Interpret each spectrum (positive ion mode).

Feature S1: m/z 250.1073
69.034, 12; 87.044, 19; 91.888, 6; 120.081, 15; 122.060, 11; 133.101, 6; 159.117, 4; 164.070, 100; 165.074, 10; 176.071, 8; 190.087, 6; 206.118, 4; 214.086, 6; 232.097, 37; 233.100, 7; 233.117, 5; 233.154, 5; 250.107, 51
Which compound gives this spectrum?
Likely formula C13H15NO4 ([M+H]+, ion C13H16NO4+). RT = 3.1 min.
Peaks:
- 69.034 = C4H5O+ (C9H11NO3 lost)
- 87.044 = C4H7O2+ (C9H9NO2 lost)
- 120.081 = C8H10N+ (C5H6O4 lost)
- 122.060 = C7H8NO+ (C6H8O3 lost)
- 133.101 = C10H13+ (C3H3NO4 lost)
- 159.117 = C12H15+ (CHNO4 lost)
- 164.070 = C9H10NO2+ (C4H6O2 lost)
- 176.071 = C10H10NO2+ (C3H6O2 lost)
- 190.087 = C11H12NO2+ (C2H4O2 lost)
- 206.118 = C12H16NO2+ (CO2 lost)
- 214.086 = C13H12NO2+ (2 H2O lost)
- 232.097 = C13H14NO3+ (H2O lost)
- 250.107 = C13H16NO4+ (precursor)
Structure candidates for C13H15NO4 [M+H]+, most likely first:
- 44% 4-[(2-oxo-3,4-dihydro-1H-quinolin-7-yl)oxy]butanoic acid, O=C(O)CCCOc1ccc2c(c1)NC(=O)CC2
- 4% 4-[(2-oxo-3,4-dihydro-1H-quinolin-5-yl)oxy]butanoic acid, O=C(O)CCCOc1cccc2c1CCC(=O)N2
- 4% 4-[(2-oxo-3,4-dihydro-1H-quinolin-6-yl)oxy]butanoic acid, O=C(O)CCCOc1ccc2c(c1)CCC(=O)N2
- 48% something else

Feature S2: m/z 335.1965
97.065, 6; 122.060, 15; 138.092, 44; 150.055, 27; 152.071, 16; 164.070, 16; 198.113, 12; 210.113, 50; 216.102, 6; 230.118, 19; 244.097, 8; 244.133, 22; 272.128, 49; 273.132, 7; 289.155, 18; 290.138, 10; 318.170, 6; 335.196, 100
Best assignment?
Likely formula C18H26N2O4 ([M+H]+, ion C18H27N2O4+). RT = 3.2 min.
Peaks:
- 97.065 = C6H9O+
- 122.060 = C7H8NO+
- 138.092 = C8H12NO+ (C10H15NO3 lost)
- 150.055 = C8H8NO2+ (C10H19NO2 lost)
- 152.071 = C8H10NO2+ (C10H17NO2 lost)
- 164.070 = C9H10NO2+ (C9H17NO2 lost)
- 198.113 = C10H16NO3+ (C8H11NO lost)
- 210.113 = C11H16NO3+ (C7H11NO lost)
- 216.102 = C13H14NO2+ (C5H13NO2 lost)
- 230.118 = C14H16NO2+ (C4H11NO2 lost)
- 244.133 = C15H18NO2+ (C3H9NO2 lost)
- 272.128 = C16H18NO3+ (C2H9NO lost)
- 289.155 = C16H21N2O3+ (C2H6O lost)
- 290.138 = C16H20NO4+ (C2H7N lost)
- 318.170 = C18H24NO4+ (NH3 lost)
- 335.196 = C18H27N2O4+ (precursor)

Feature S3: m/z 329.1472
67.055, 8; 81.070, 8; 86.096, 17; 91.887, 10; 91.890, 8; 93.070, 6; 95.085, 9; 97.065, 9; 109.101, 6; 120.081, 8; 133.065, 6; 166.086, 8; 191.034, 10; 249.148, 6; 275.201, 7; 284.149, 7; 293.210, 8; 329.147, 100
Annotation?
Ion formula C16H22N2NaO4+; adduct and structure open. Another ion of the same compound would help confirm this. RT = 3.2 min.
Peaks:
- 67.055 = C5H7+
- 81.070 = C6H9+
- 86.096 = C5H12N+
- 93.070 = C7H9+
- 95.085 = C7H11+
- 97.065 = C6H9O+
- 109.101 = C8H13+
- 120.081 = C8H10N+
- 133.065 = C9H9O+ (C7H13N2NaO3 lost)
- 166.086 = C9H12NO2+ (C7H10NNaO2 lost)
- 191.034 = C10H7O4+ (C6H15N2Na lost)
- 249.148 = C15H21O3+ (CHN2NaO lost)
- 284.149 = C15H21N2NaO2+•
- 329.147 = C16H22N2NaO4+ (precursor)

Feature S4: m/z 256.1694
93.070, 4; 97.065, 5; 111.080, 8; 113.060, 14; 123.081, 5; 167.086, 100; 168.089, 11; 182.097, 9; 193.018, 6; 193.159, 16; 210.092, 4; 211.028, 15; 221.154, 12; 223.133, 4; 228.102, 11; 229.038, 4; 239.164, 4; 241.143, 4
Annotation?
Ion formula C17H22NO+; adduct and structure open. RT = 3.4 min.
Peaks:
- 97.065 = C6H9O+ (C11H13N lost)
- 111.080 = C7H11O+ (C10H11N lost)
- 123.081 = C8H11O+ (C9H11N lost)
- 167.086 = C13H11+ (C4H11NO lost)
- 182.097 = C13H12N+ (C4H10O lost)

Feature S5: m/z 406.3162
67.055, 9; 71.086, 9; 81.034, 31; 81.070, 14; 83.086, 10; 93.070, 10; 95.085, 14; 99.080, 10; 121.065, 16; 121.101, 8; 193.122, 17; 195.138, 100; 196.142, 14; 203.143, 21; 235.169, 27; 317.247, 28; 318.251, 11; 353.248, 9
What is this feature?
Likely formula C21H40O6 ([M+NH4]+, ion C21H44NO6+). RT = 3.6 min.
Peaks:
- 67.055 = C5H7+
- 71.086 = C5H11+
- 81.034 = C5H5O+
- 81.070 = C6H9+
- 83.086 = C6H11+
- 93.070 = C7H9+
- 95.085 = C7H11+
- 99.080 = C6H11O+
- 121.065 = C8H9O+
- 121.101 = C9H13+
- 193.122 = C12H17O2+
- 195.138 = C12H19O2+
- 203.143 = C14H19O+
- 317.247 = C21H33O2+ (H11NO4 lost)

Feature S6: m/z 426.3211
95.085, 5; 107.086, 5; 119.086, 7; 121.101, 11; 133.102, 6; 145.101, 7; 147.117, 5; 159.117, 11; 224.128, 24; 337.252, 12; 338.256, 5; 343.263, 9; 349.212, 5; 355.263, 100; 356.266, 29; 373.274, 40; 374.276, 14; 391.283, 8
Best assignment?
Ion formula C24H44NO5+; adduct and structure open. Likely class: Steroids and steroid derivatives. RT = 3.6 min.
Peaks:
- 95.085 = C7H11+
- 107.086 = C8H11+
- 119.086 = C9H11+
- 121.101 = C9H13+
- 133.102 = C10H13+
- 145.101 = C11H13+
- 147.117 = C11H15+
- 159.117 = C12H15+
- 224.128 = C12H18NO3+
- 337.252 = C24H33O+ (H11NO4 lost)
- 343.263 = C23H35O2+ (CH9NO3 lost)
- 355.263 = C24H35O2+ (H9NO3 lost)
- 373.274 = C24H37O3+ (2 H2O + NH3 lost)

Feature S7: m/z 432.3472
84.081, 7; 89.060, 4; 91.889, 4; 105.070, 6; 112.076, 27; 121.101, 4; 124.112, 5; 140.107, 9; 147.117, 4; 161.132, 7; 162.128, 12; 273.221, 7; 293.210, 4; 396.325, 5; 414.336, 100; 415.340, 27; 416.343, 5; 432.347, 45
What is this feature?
Likely formula C27H45NO3 ([M+H]+, ion C27H46NO3+). RT = 3.6 min.
Peaks:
- 84.081 = C5H10N+
- 105.070 = C8H9+
- 112.076 = C6H10NO+
- 121.101 = C9H13+
- 124.112 = C8H14N+
- 140.107 = C8H14NO+
- 161.132 = C12H17+
- 162.128 = C11H16N+
- 273.221 = C19H29O+ (C8H17NO2 lost)
- 414.336 = C27H44NO2+ (H2O lost)
- 432.347 = C27H46NO3+ (precursor)

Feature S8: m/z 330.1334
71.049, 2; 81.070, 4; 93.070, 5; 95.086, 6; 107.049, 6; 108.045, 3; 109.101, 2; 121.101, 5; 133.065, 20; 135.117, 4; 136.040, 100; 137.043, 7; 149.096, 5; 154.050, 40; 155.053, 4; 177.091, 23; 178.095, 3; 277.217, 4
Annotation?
Likely formula C18H19NO5 ([M+H]+, ion C18H20NO5+). Likely class: Benzene and substituted derivatives. RT = 3.6 min.
Peaks:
- 81.070 = C6H9+
- 93.070 = C7H9+
- 95.086 = C7H11+
- 107.049 = C7H7O+
- 121.101 = C9H13+
- 133.065 = C9H9O+ (C9H11NO4 lost)
- 135.117 = C10H15+ (C8H5NO5 lost)
- 136.040 = C7H6NO2+ (C11H14O3 lost)
- 149.096 = C10H13O+ (C8H7NO4 lost)
- 154.050 = C7H8NO3+ (C11H12O2 lost)
- 177.091 = C11H13O2+ (C7H7NO3 lost)

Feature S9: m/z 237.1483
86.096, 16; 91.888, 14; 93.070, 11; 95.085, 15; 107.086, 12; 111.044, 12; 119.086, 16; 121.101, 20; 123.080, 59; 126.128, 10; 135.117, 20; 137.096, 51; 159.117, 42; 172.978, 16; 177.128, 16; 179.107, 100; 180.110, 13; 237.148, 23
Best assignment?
The ion is best explained as C14H21O3+. RT = 3.7 min.
Peaks:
- 93.070 = C7H9+ (C7H12O3 lost)
- 95.085 = C7H11+ (C7H10O3 lost)
- 107.086 = C8H11+ (C6H10O3 lost)
- 111.044 = C6H7O2+ (C8H14O lost)
- 119.086 = C9H11+ (C5H10O3 lost)
- 121.101 = C9H13+ (C5H8O3 lost)
- 123.080 = C8H11O+ (C6H10O2 lost)
- 135.117 = C10H15+ (C4H6O3 lost)
- 137.096 = C9H13O+ (C5H8O2 lost)
- 159.117 = C12H15+ (C2H6O3 lost)
- 177.128 = C12H17O+ (C2H4O2 lost)
- 179.107 = C11H15O2+ (C3H6O lost)
- 237.148 = C14H21O3+ (precursor)

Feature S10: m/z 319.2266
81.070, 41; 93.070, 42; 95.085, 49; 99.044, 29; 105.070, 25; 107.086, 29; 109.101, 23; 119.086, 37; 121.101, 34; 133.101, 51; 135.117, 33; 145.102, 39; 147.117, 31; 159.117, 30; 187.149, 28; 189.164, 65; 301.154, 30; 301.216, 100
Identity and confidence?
Ion formula C20H31O3+; adduct and structure open. RT = 3.7 min.
Peaks:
- 81.070 = C6H9+
- 93.070 = C7H9+
- 95.085 = C7H11+
- 99.044 = C5H7O2+
- 105.070 = C8H9+
- 107.086 = C8H11+
- 109.101 = C8H13+
- 119.086 = C9H11+
- 121.101 = C9H13+ (C11H18O3 lost)
- 133.101 = C10H13+ (C10H18O3 lost)
- 135.117 = C10H15+ (C10H16O3 lost)
- 145.102 = C11H13+ (C9H18O3 lost)
- 147.117 = C11H15+ (C9H16O3 lost)
- 159.117 = C12H15+ (C8H16O3 lost)
- 187.149 = C14H19+ (C6H12O3 lost)
- 189.164 = C14H21+ (C6H10O3 lost)
- 301.216 = C20H29O2+ (H2O lost)

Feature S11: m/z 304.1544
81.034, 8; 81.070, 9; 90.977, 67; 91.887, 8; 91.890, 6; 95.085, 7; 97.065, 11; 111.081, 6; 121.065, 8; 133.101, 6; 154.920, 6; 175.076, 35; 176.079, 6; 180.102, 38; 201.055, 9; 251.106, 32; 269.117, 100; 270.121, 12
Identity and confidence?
Ion formula C17H22NO4+; adduct and structure open. RT = 3.7 min.
Peaks:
- 81.034 = C5H5O+
- 81.070 = C6H9+
- 95.085 = C7H11+
- 97.065 = C6H9O+
- 111.081 = C7H11O+ (C10H11NO3 lost)
- 121.065 = C8H9O+ (C9H13NO3 lost)
- 133.101 = C10H13+ (C7H9NO4 lost)
- 175.076 = C11H11O2+ (C6H11NO2 lost)
- 180.102 = C10H14NO2+ (C7H8O2 lost)
- 201.055 = C12H9O3+ (C5H13NO lost)
- 251.106 = C17H15O2+ (2 H2O + NH3 lost)
- 269.117 = C17H17O3+ (H2O + NH3 lost)

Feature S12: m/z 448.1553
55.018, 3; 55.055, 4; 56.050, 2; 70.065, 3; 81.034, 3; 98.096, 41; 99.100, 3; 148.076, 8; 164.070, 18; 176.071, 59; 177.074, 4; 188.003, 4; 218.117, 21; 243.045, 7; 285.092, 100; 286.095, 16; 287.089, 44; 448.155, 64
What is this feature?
[M+H]+ of Aripiprazole (C23H27Cl2N3O2); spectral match. OC1=Nc2cc(OCCCCN3CCN(c4cccc(Cl)c4Cl)CC3)ccc2CC1. (Diazinanes). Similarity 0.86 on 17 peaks. RT = 3.8 min.
Peaks:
- 55.018 = C3H3O+
- 55.055 = C4H7+
- 56.050 = C3H6N+
- 70.065 = C4H8N+
- 98.096 = C6H12N+
- 148.076 = C9H10NO+ (*c1ccc2c(c1)N=C(O)CC2)
- 164.070 = C9H10NO2+ (*Oc1ccc2c(c1)N=C(O)CC2)
- 176.071 = C10H10NO2+ (*COc1ccc2c(c1)N=C(O)CC2)
- 188.003 = C8H8Cl2N+
- 218.117 = C13H16NO2+ (*CCCCOc1ccc2c(c1)N=C(O)CC2)
- 285.092 = C14H19Cl2N2+ (*CCCCN1CCN(c2cccc(Cl)c2Cl)CC1)
- 448.155 = C23H28Cl2N3O2+ (precursor)

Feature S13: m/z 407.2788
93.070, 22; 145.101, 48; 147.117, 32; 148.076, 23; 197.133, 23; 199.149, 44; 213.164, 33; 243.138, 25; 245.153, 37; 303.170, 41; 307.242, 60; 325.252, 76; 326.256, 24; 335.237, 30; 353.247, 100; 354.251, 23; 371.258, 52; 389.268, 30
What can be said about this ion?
Likely formula C24H38O5 ([M+H]+, ion C24H39O5+). RT = 3.8 min.
Peaks:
- 93.070 = C7H9+
- 145.101 = C11H13+
- 147.117 = C11H15+
- 197.133 = C15H17+
- 199.149 = C15H19+
- 213.164 = C16H21+ (C8H18O5 lost)
- 245.153 = C16H21O2+ (C8H18O3 lost)
- 307.242 = C23H31+ (CH8O5 lost)
- 325.252 = C23H33O+ (CH6O4 lost)
- 335.237 = C24H31O+ (H8O4 lost)
- 353.247 = C24H33O2+ (3 H2O lost)
- 371.258 = C24H35O3+ (2 H2O lost)
- 389.268 = C24H37O4+ (H2O lost)
Structure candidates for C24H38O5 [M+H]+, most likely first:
- 13% 3-alpha-7-beta-12-keto, CC(CCC(=O)O)C1CCC2C3C(O)CC4CC(O)CCC4(C)C3CC(=O)C12C
- 11% CC(CCC(=O)O)C1CCC2C3CCC4CC(O)CCC4(C)C3C(O)C(=O)C12C
- 5% 3alpha,9alpha-Dihydroxy-11-oxo-5beta-cholan-24-oic Acid, CC(CCC(=O)O)C1CCC2C3CCC4CC(O)CCC4(C)C3(O)C(=O)CC12C
- 3% CC(CCC(=O)O)C1CC(=O)C2C3CCC4CC(O)CCC4(C)C3CC(O)C12C
- 68% something else

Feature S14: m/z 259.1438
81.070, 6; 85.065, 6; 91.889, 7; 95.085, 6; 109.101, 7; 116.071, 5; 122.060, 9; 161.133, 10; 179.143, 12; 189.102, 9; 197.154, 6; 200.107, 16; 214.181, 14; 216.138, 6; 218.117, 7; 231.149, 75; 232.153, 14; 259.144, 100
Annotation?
Ion formula C15H19N2O2+; adduct and structure open. RT = 3.8 min.
Peaks:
- 81.070 = C6H9+ (C9H10N2O2 lost)
- 85.065 = C5H9O+ (C10H10N2O lost)
- 95.085 = C7H11+ (C8H8N2O2 lost)
- 109.101 = C8H13+ (C7H6N2O2 lost)
- 116.071 = C5H10NO2+ (C10H9N lost)
- 122.060 = C7H8NO+ (C8H11NO lost)
- 161.133 = C12H17+ (C3H2N2O2 lost)
- 189.102 = C11H13N2O+ (C4H6O lost)
- 200.107 = C13H14NO+ (C2H5NO lost)
- 216.138 = C14H18NO+ (HNCO lost)
- 218.117 = C13H16NO2+ (C2H3N lost)
- 231.149 = C14H19N2O+ (CO lost)
- 259.144 = C15H19N2O2+ (precursor)

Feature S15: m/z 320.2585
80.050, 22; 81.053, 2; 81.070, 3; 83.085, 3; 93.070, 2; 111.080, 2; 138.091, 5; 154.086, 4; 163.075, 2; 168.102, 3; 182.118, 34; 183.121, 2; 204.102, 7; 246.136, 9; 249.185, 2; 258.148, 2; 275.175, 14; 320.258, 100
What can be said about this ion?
Ion formula C20H34NO2+; adduct and structure open. RT = 4.0 min.
Peaks:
- 80.050 = C5H6N+
- 81.070 = C6H9+
- 83.085 = C6H11+
- 93.070 = C7H9+
- 111.080 = C7H11O+
- 138.091 = C8H12NO+ (C12H22O lost)
- 154.086 = C8H12NO2+ (C12H22 lost)
- 163.075 = C10H11O2+ (C10H23N lost)
- 168.102 = C9H14NO2+ (C11H20 lost)
- 182.118 = C10H16NO2+ (C10H18 lost)
- 249.185 = C16H25O2+ (C4H9N lost)
- 320.258 = C20H34NO2+ (precursor)

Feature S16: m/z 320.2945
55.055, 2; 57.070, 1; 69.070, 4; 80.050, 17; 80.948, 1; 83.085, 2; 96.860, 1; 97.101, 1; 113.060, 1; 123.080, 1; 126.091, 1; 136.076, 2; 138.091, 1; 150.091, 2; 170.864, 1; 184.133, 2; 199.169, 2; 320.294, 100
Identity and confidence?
Likely formula C21H38NO ([M]+, ion C21H38NO+). Likely class: Pyridines and derivatives. RT = 4.2 min.
Peaks:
- 55.055 = C4H7+
- 57.070 = C4H9+
- 69.070 = C5H9+
- 80.050 = C5H6N+
- 83.085 = C6H11+
- 97.101 = C7H13+
- 123.080 = C8H11O+ (C13H27N lost)
- 126.091 = C7H12NO+ (C14H26 lost)
- 136.076 = C8H10NO+ (C13H28 lost)
- 138.091 = C8H12NO+ (C13H26 lost)
- 150.091 = C9H12NO+ (C12H26 lost)
- 320.294 = C21H38NO+ (precursor)
Structure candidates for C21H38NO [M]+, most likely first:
- 16% 16-pyridin-1-ium-1-ylhexadecan-1-ol, OCCCCCCCCCCCCCCCC[n+]1ccccc1
- 84% something else

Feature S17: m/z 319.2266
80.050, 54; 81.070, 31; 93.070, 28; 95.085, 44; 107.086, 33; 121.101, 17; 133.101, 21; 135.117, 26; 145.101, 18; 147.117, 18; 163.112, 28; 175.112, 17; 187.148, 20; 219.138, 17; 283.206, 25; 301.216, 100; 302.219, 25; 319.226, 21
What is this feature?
Ion formula C20H31O3+; adduct and structure open. RT = 4.3 min.
Peaks:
- 81.070 = C6H9+
- 93.070 = C7H9+
- 95.085 = C7H11+
- 107.086 = C8H11+
- 121.101 = C9H13+ (C11H18O3 lost)
- 133.101 = C10H13+ (C10H18O3 lost)
- 135.117 = C10H15+ (C10H16O3 lost)
- 145.101 = C11H13+ (C9H18O3 lost)
- 147.117 = C11H15+ (C9H16O3 lost)
- 163.112 = C11H15O+ (C9H16O2 lost)
- 175.112 = C12H15O+ (C8H16O2 lost)
- 187.148 = C14H19+ (C6H12O3 lost)
- 219.138 = C14H19O2+ (C6H12O lost)
- 283.206 = C20H27O+ (2 H2O lost)
- 301.216 = C20H29O2+ (H2O lost)
- 319.226 = C20H31O3+ (precursor)

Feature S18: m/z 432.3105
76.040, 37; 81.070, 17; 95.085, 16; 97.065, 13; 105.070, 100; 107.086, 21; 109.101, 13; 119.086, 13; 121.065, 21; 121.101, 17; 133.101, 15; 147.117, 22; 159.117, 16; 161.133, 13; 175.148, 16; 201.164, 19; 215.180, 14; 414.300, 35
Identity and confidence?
Ion formula C26H42NO4+; adduct and structure open. Likely class: Steroids and steroid derivatives. RT = 4.4 min.
Peaks:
- 76.040 = C2H6NO2+
- 81.070 = C6H9+
- 95.085 = C7H11+
- 97.065 = C6H9O+
- 105.070 = C8H9+
- 107.086 = C8H11+
- 109.101 = C8H13+
- 119.086 = C9H11+
- 121.065 = C8H9O+
- 121.101 = C9H13+
- 133.101 = C10H13+
- 147.117 = C11H15+
- 159.117 = C12H15+
- 161.133 = C12H17+
- 175.148 = C13H19+
- 201.164 = C15H21+
- 215.180 = C16H23+
- 414.300 = C26H40NO3+ (H2O lost)

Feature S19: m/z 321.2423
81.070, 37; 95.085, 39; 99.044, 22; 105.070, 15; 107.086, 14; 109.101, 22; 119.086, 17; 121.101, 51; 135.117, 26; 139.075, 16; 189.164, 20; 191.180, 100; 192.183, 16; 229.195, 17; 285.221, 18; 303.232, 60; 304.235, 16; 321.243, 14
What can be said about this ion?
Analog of Sclareolide (CC1(C)CCCC2(C)C1CCC1(C)OC(=O)CC12); mass difference +70.0419, +C4H6O. (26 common, 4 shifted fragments) That gives C20H32O3 ([M+H]+). Treat the relationship as a lead only. RT = 4.5 min.
Peaks:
- 81.070 = C6H9+
- 95.085 = C7H11+
- 107.086 = C8H11+
- 109.101 = C8H13+
- 119.086 = C9H11+
- 121.101 = C9H13+
- 135.117 = C10H15+ (C10H18O3 lost)
- 139.075 = C8H11O2+ (C12H22O lost)
- 189.164 = C14H21+ (C6H12O3 lost)
- 191.180 = C14H23+ (C6H10O3 lost)
- 285.221 = C20H29O+ (2 H2O lost)
- 303.232 = C20H31O2+ (H2O lost)
- 321.243 = C20H33O3+ (precursor)

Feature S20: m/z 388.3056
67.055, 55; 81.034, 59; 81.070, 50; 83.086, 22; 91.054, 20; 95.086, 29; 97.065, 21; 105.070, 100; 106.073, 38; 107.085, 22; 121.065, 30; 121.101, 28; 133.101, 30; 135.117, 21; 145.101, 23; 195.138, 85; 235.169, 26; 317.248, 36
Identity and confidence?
Likely formula C21H38O5 ([M+NH4]+, ion C21H42NO5+). Likely class: Fatty Acyls. RT = 4.5 min.
Peaks:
- 67.055 = C5H7+
- 81.034 = C5H5O+
- 81.070 = C6H9+
- 83.086 = C6H11+
- 91.054 = C7H7+
- 95.086 = C7H11+
- 97.065 = C6H9O+
- 105.070 = C8H9+
- 107.085 = C8H11+
- 121.065 = C8H9O+
- 121.101 = C9H13+
- 133.101 = C10H13+
- 135.117 = C10H15+
- 145.101 = C11H13+
- 195.138 = C12H19O2+ (C9H23NO3 lost)
- 317.248 = C21H33O2+ (H9NO3 lost)

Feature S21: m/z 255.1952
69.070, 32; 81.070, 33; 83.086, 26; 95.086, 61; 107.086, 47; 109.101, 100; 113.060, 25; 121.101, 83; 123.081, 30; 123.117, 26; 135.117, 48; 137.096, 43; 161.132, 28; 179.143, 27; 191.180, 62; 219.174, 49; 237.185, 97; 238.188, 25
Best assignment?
Ion formula C15H27O3+; adduct and structure open. RT = 4.5 min.
Peaks:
- 69.070 = C5H9+ (C10H18O3 lost)
- 81.070 = C6H9+ (C9H18O3 lost)
- 83.086 = C6H11+ (C9H16O3 lost)
- 95.086 = C7H11+ (C8H16O3 lost)
- 107.086 = C8H11+ (C7H16O3 lost)
- 109.101 = C8H13+ (C7H14O3 lost)
- 113.060 = C6H9O2+ (C9H18O lost)
- 121.101 = C9H13+ (C6H14O3 lost)
- 123.081 = C8H11O+ (C7H16O2 lost)
- 123.117 = C9H15+ (C6H12O3 lost)
- 135.117 = C10H15+ (C5H12O3 lost)
- 137.096 = C9H13O+ (C6H14O2 lost)
- 161.132 = C12H17+ (C3H10O3 lost)
- 179.143 = C12H19O+ (C3H8O2 lost)
- 191.180 = C14H23+ (CH2O2 + H2O lost)
- 219.174 = C15H23O+ (2 H2O lost)
- 237.185 = C15H25O2+ (H2O lost)

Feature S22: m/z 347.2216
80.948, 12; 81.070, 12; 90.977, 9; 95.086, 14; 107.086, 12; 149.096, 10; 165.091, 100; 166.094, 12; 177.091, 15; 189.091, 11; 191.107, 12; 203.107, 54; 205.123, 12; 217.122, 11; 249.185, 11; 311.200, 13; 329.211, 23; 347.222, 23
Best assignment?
Likely formula C21H30O4 ([M+H]+, ion C21H31O4+). RT = 4.8 min.
Peaks:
- 81.070 = C6H9+
- 95.086 = C7H11+
- 107.086 = C8H11+
- 149.096 = C10H13O+ (C11H18O3 lost)
- 165.091 = C10H13O2+ (C11H18O2 lost)
- 177.091 = C11H13O2+ (C10H18O2 lost)
- 189.091 = C12H13O2+ (C9H18O2 lost)
- 191.107 = C12H15O2+ (C9H16O2 lost)
- 203.107 = C13H15O2+ (C8H16O2 lost)
- 205.123 = C13H17O2+ (C8H14O2 lost)
- 217.122 = C14H17O2+ (C7H14O2 lost)
- 249.185 = C16H25O2+ (C5H6O2 lost)
- 311.200 = C21H27O2+ (2 H2O lost)
- 329.211 = C21H29O3+ (H2O lost)
- 347.222 = C21H31O4+ (precursor)
Structure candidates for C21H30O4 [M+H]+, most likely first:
- 13% Cc1c(C)c2c(c(C)c1O)C=CC(C)(CCCC(C)CCC(=O)O)O2 (in silico)
- 87% something else

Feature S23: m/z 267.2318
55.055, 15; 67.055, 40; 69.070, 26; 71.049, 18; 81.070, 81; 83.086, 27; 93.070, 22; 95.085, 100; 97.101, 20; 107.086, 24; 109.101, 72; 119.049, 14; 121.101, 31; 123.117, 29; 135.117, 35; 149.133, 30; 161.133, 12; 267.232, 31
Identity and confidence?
Ion formula C17H31O2+; adduct and structure open. RT = 4.8 min.
Peaks:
- 55.055 = C4H7+
- 67.055 = C5H7+
- 69.070 = C5H9+ (C12H22O2 lost)
- 71.049 = C4H7O+ (C13H24O lost)
- 81.070 = C6H9+ (C11H22O2 lost)
- 83.086 = C6H11+ (C11H20O2 lost)
- 93.070 = C7H9+ (C10H22O2 lost)
- 95.085 = C7H11+ (C10H20O2 lost)
- 97.101 = C7H13+ (C10H18O2 lost)
- 107.086 = C8H11+ (C9H20O2 lost)
- 109.101 = C8H13+ (C9H18O2 lost)
- 121.101 = C9H13+ (C8H18O2 lost)
- 123.117 = C9H15+ (C8H16O2 lost)
- 135.117 = C10H15+ (C7H16O2 lost)
- 149.133 = C11H17+ (C6H14O2 lost)
- 267.232 = C17H31O2+ (precursor)

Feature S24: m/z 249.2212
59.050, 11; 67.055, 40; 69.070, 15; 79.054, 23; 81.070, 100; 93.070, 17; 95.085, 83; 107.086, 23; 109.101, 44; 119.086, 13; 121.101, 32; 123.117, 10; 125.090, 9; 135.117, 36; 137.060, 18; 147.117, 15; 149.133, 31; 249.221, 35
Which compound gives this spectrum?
Ion formula C17H29O+; adduct and structure open. RT = 4.8 min.
Peaks:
- 59.050 = C3H7O+ (C14H22 lost)
- 67.055 = C5H7+ (C12H22O lost)
- 69.070 = C5H9+ (C12H20O lost)
- 79.054 = C6H7+ (C11H22O lost)
- 81.070 = C6H9+ (C11H20O lost)
- 93.070 = C7H9+ (C10H20O lost)
- 95.085 = C7H11+ (C10H18O lost)
- 107.086 = C8H11+ (C9H18O lost)
- 109.101 = C8H13+ (C9H16O lost)
- 119.086 = C9H11+ (C8H18O lost)
- 121.101 = C9H13+ (C8H16O lost)
- 123.117 = C9H15+ (C8H14O lost)
- 135.117 = C10H15+ (C7H14O lost)
- 147.117 = C11H15+ (C6H14O lost)
- 149.133 = C11H17+ (C6H12O lost)
- 249.221 = C17H29O+ (precursor)

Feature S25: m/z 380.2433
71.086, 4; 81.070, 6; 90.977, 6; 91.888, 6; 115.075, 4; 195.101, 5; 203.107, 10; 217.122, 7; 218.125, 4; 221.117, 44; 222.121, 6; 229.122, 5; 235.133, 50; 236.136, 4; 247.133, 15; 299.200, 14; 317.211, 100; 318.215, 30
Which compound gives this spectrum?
Likely formula C21H30O5 ([M+NH4]+, ion C21H34NO5+). Likely class: Prenol lipids. RT = 4.8 min.
Peaks:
- 71.086 = C5H11+
- 81.070 = C6H9+
- 115.075 = C6H11O2+
- 195.101 = C11H15O3+ (C10H19NO2 lost)
- 203.107 = C13H15O2+ (C8H19NO3 lost)
- 217.122 = C14H17O2+ (C7H17NO3 lost)
- 221.117 = C13H17O3+ (C8H17NO2 lost)
- 235.133 = C14H19O3+ (C7H15NO2 lost)
- 247.133 = C15H19O3+ (C6H15NO2 lost)
- 299.200 = C20H27O2+ (CH7NO3 lost)
- 317.211 = C20H29O3+ (CH5NO2 lost)

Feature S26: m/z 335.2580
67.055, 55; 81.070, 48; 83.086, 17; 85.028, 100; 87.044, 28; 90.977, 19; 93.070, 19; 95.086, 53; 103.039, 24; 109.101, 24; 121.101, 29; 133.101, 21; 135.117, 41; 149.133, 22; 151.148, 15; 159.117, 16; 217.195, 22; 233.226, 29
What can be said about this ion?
Ion formula C21H35O3+; adduct and structure open. RT = 4.8 min.
Peaks:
- 67.055 = C5H7+
- 81.070 = C6H9+
- 83.086 = C6H11+
- 85.028 = C4H5O2+
- 87.044 = C4H7O2+
- 93.070 = C7H9+
- 95.086 = C7H11+
- 103.039 = C4H7O3+
- 109.101 = C8H13+
- 121.101 = C9H13+
- 133.101 = C10H13+
- 135.117 = C10H15+
- 149.133 = C11H17+ (C10H18O3 lost)
- 151.148 = C11H19+ (C10H16O3 lost)
- 159.117 = C12H15+ (C9H20O3 lost)
- 217.195 = C16H25+ (C5H10O3 lost)
- 233.226 = C17H29+ (C4H6O3 lost)

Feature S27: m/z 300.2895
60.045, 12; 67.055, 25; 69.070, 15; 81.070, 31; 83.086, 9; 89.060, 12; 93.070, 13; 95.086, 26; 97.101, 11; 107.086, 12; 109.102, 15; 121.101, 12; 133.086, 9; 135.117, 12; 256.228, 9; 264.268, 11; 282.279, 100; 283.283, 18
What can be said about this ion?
Likely formula C18H37NO2 ([M+H]+, ion C18H38NO2+). RT = 4.8 min.
Peaks:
- 60.045 = C2H6NO+
- 67.055 = C5H7+
- 69.070 = C5H9+
- 81.070 = C6H9+
- 83.086 = C6H11+
- 93.070 = C7H9+
- 95.086 = C7H11+
- 97.101 = C7H13+
- 107.086 = C8H11+ (C10H27NO2 lost)
- 109.102 = C8H13+ (C10H25NO2 lost)
- 121.101 = C9H13+ (C9H25NO2 lost)
- 135.117 = C10H15+ (C8H23NO2 lost)
- 256.228 = C15H30NO2+ (C3H8 lost)
- 264.268 = C18H34N+ (2 H2O lost)
- 282.279 = C18H36NO+ (H2O lost)

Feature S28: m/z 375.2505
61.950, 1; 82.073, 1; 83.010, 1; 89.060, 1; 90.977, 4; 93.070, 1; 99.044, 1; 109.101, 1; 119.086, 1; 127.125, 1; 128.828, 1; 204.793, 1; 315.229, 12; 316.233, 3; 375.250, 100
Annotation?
Likely formula C21H36O4 ([M+Na]+, ion C21H36NaO4+). RT = 4.8 min.
Peaks:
- 83.010 = C2H4NaO2+
- 93.070 = C7H9+
- 99.044 = C5H7O2+
- 109.101 = C8H13+
- 119.086 = C9H11+
- 315.229 = C19H32NaO2+ (C2H4O2 lost)
- 375.250 = C21H36NaO4+ (precursor)

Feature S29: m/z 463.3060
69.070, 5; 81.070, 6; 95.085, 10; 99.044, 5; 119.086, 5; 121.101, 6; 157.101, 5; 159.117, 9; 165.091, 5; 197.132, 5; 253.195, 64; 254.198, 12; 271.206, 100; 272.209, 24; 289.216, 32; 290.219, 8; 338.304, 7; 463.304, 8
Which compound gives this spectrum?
Likely formula C27H42O6 ([M+H]+, ion C27H43O6+). RT = 4.9 min.
Peaks:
- 69.070 = C5H9+
- 81.070 = C6H9+
- 95.085 = C7H11+
- 99.044 = C5H7O2+
- 119.086 = C9H11+
- 121.101 = C9H13+
- 157.101 = C12H13+
- 159.117 = C12H15+
- 165.091 = C10H13O2+
- 197.132 = C15H17+
- 253.195 = C19H25+
- 271.206 = C19H27O+ (C8H16O5 lost)
- 289.216 = C19H29O2+ (C8H14O4 lost)
- 463.304 = C27H43O6+ (precursor)

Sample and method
Organism: Homo sapiens
MS platform: Q Exactive
Sample: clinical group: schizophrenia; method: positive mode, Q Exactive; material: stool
Study: Schizophrenia and aging study
